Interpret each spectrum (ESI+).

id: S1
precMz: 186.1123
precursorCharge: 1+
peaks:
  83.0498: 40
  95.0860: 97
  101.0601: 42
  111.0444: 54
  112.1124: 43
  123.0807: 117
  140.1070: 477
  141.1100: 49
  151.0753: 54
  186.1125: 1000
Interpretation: The ion is C9H16NO3+. It comes off at 2.0 min.
Fragment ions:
m/z 83.0498 C5H7O+
m/z 95.0860 C7H11+ loss of C2H5NO3
m/z 101.0601 C5H9O2+ loss of C4H7NO
m/z 111.0444 C6H7O2+ loss of C3H9NO
m/z 112.1124 C7H14N+ loss of C2H2O3
m/z 123.0807 C8H11O+ loss of CH5NO2
m/z 140.1070 C8H14NO+ loss of CH2O2
m/z 151.0753 C9H11O2+ loss of H2O + NH3
m/z 186.1125 C9H16NO3+ precursor
Structure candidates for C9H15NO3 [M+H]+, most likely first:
9-oxoazonane-2-carboxylic acid, O=C1CCCCCCC(C(=O)O)N1 0.19
not listed 0.81

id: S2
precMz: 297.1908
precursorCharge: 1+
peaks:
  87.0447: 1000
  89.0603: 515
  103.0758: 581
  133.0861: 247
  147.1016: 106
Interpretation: The ion is C13H29O7+. It comes off at 2.0 min.
Fragment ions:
m/z 87.0447 C4H7O2+
m/z 89.0603 C4H9O2+
m/z 103.0758 C5H11O2+
m/z 147.1016 C7H15O3+

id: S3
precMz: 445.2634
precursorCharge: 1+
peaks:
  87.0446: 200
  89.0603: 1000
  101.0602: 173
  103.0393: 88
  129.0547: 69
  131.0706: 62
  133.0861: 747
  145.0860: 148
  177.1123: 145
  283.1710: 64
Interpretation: C19H41O11+; most likely C19H40O11 as [M+H]+. No structure assigned. Likely class: Glycerolipids. It comes off at 2.1 min.
Fragment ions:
m/z 87.0446 C4H7O2+
m/z 89.0603 C4H9O2+
m/z 101.0602 C5H9O2+
m/z 103.0393 C4H7O3+
m/z 129.0547 C6H9O3+
m/z 131.0706 C6H11O3+
m/z 145.0860 C7H13O3+
m/z 177.1123 C8H17O4+

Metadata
Source given for the study: environmental samples
Acquired on: Q Exactive
Study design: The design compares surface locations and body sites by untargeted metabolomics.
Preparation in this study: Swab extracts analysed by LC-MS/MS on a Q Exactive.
Material: car surface swab
Area: back
Title: MS Human habitat Group 3
